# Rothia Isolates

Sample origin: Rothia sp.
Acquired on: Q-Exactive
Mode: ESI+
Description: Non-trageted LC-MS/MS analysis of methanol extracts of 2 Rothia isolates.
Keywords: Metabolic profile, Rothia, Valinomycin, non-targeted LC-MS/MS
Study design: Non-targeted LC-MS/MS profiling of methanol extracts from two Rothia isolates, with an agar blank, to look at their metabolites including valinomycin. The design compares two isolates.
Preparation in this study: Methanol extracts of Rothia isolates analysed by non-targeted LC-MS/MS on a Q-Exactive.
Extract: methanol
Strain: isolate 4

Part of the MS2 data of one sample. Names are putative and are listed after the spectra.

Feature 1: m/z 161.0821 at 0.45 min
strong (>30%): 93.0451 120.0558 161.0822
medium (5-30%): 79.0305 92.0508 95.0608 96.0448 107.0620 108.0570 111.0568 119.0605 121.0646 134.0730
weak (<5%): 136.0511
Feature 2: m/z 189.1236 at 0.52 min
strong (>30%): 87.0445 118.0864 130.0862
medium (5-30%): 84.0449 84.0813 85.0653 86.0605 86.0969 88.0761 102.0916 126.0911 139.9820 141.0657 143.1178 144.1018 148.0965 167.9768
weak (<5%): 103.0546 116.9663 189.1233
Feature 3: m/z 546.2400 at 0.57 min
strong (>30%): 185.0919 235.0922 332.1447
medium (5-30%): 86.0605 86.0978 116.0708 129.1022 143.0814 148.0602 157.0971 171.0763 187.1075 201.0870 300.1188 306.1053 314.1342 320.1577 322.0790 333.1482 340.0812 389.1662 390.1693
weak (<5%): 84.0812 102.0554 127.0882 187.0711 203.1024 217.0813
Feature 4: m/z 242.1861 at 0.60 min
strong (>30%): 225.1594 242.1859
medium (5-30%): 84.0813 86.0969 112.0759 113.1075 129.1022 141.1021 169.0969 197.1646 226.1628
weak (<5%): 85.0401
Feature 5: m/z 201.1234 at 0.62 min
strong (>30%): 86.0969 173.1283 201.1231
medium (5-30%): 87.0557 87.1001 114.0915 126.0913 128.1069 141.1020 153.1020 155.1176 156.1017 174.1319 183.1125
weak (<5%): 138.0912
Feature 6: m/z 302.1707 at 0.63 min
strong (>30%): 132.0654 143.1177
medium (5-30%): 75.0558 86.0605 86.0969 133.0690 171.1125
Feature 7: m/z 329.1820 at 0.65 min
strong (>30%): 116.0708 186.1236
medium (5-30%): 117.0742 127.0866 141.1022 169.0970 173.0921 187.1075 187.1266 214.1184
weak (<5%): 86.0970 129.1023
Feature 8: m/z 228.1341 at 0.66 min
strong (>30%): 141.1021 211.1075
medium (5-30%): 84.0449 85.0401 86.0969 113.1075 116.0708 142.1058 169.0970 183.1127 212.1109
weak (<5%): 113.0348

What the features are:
1 (161.0821): The ion is C8H9N4+.
Fragment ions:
  93.0451: C5H5N2+ (C3H4N2 lost)
  95.0608: C5H7N2+ (C3H2N2 lost)
  119.0605: C7H7N2+ (CH2N2 lost)
  120.0558: C6H6N3+ (C2H3N lost)
  161.0822: C8H9N4+ precursor
2 (189.1236): Likely formula C8H16N2O3 ([M+H]+, ion C8H17N2O3+).
Fragment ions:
  84.0449: C4H6NO+
  84.0813: C5H10N+
  85.0653: C5H9O+
  86.0605: C4H8NO+
  86.0969: C5H12N+
  87.0445: C4H7O2+
  88.0761: C4H10NO+
  102.0916: C5H12NO+ (C3H5NO2 lost)
  118.0864: C5H12NO2+ (C3H5NO lost)
  126.0911: C7H12NO+ (CH5NO2 lost)
  130.0862: C6H12NO2+ (C2H5NO lost)
  141.0657: C6H9N2O2+ (C2H8O lost)
  143.1178: C7H15N2O+ (CH2O2 lost)
  144.1018: C7H14NO2+ (CH3NO lost)
  148.0965: C6H14NO3+ (C2H3N lost)
  189.1233: C8H17N2O3+ precursor
3 (546.2400): Likely formula C22H35N5O11 ([M+H]+, ion C22H36N5O11+). Likely class: Polypeptides.
Possible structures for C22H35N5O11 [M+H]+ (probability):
  CC(C)C(NC(=O)C(N)CC(=O)O)C(=O)N1CCCC1C(=O)NC(CO)C(=O)NC(CCC(=O)O)C(=O)O (in silico): 22%
  other: 78%
Fragment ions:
  84.0812: C5H10N+
  86.0605: C4H8NO+
  102.0554: C4H8NO2+
  116.0708: C5H10NO2+
  129.1022: C6H13N2O+
  143.0814: C6H11N2O2+
  148.0602: C5H10NO4+
  157.0971: C7H13N2O2+
  171.0763: C7H11N2O3+
  185.0919: C8H13N2O3+
  187.0711: C7H11N2O4+
  187.1075: C8H15N2O3+
  201.0870: C8H13N2O4+
  203.1024: C8H15N2O4+
  217.0813: C8H13N2O5+
  235.0922: C8H15N2O6+
  300.1188: C12H18N3O6+
  306.1053: C9H16N5O7+
  314.1342: C13H20N3O6+
  332.1447: C13H22N3O7+
  389.1662: C15H25N4O8+
4 (242.1861): Likely formula C12H23N3O2 ([M+H]+, ion C12H24N3O2+).
Possible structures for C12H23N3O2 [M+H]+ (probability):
  3-(4-aminobutyl)-6-(2-methylpropyl)piperazine-2,5-dione, CC(C)CC1NC(=O)C(CCCCN)NC1=O: 40%
  3-(4-aminobutyl)-6-[(2S)-butan-2-yl]piperazine-2,5-dione, CCC(C)C1NC(=O)C(CCCCN)NC1=O (in silico): 10%
  other: 50%
Fragment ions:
  84.0813: C5H10N+
  85.0401: C3H5N2O+
  86.0969: C5H12N+
  112.0759: C6H10NO+
  113.1075: C6H13N2+
  129.1022: C6H13N2O+
  141.1021: C7H13N2O+
  169.0969: C8H13N2O2+ (C4H11N lost)
  197.1646: C11H21N2O+ (CH3NO lost)
  225.1594: C12H21N2O2+ (NH3 lost)
  242.1859: C12H24N3O2+ precursor
5 (201.1234): The ion is C9H17N2O3+. Likely class: Carboxylic acids and derivatives.
Fragment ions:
  86.0969: C5H12N+
  87.0557: C3H7N2O+
  114.0915: C6H12NO+ (C3H5NO2 lost)
  126.0913: C7H12NO+ (C2H5NO2 lost)
  128.1069: C7H14NO+ (C2H3NO2 lost)
  138.0912: C8H12NO+ (CH5NO2 lost)
  141.1020: C7H13N2O+ (C2H4O2 lost)
  153.1020: C8H13N2O+ (CH4O2 lost)
  155.1176: C8H15N2O+ (CH2O2 lost)
  156.1017: C8H14NO2+ (CH3NO lost)
  173.1283: C8H17N2O2+ (CO lost)
  183.1125: C9H15N2O2+ (H2O lost)
  201.1231: C9H17N2O3+ precursor
6 (302.1707): Likely formula C13H23N3O5 ([M+H]+, ion C13H24N3O5+). Likely class: Carboxylic acids and derivatives.
Possible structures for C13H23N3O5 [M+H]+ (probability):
  CC(C)CC(NC(=O)CN)C(=O)N1CC(O)CC1C(=O)O: 27%
  CCC(C)C(NC(=O)CN)C(=O)N1CC(O)CC1C(=O)O (in silico): 6%
  other: 67%
Fragment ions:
  75.0558: C2H7N2O+
  86.0605: C4H8NO+
  86.0969: C5H12N+
  132.0654: C5H10NO3+
  143.1177: C7H15N2O+
  171.1125: C8H15N2O2+
7 (329.1820): Ion formula probably C14H25N4O5+.
Fragment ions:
  86.0970: C5H12N+
  116.0708: C5H10NO2+
  127.0866: C6H11N2O+
  129.1023: C6H13N2O+
  141.1022: C7H13N2O+
  169.0970: C8H13N2O2+
  173.0921: C7H13N2O3+
  186.1236: C8H16N3O2+
  187.1075: C8H15N2O3+
  214.1184: C9H16N3O3+
8 (228.1341): The ion is C10H18N3O3+. Likely class: Carboxylic acids and derivatives.
Possible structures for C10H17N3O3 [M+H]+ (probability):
  CC(C)CC1NC(=O)C(CC(N)=O)NC1=O: 18%
  Cordycedipeptide A, CCC(C)C1NC(=O)C(CC(N)=O)NC1=O: 15%
  other: 67%
Fragment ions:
  84.0449: C4H6NO+
  85.0401: C3H5N2O+
  86.0969: C5H12N+
  113.0348: C4H5N2O2+
  113.1075: C6H13N2+
  116.0708: C5H10NO2+
  141.1021: C7H13N2O+ (C3H5NO2 lost)
  169.0970: C8H13N2O2+ (C2H5NO lost)
  183.1127: C9H15N2O2+ (CH3NO lost)
  211.1075: C10H15N2O3+ (NH3 lost)
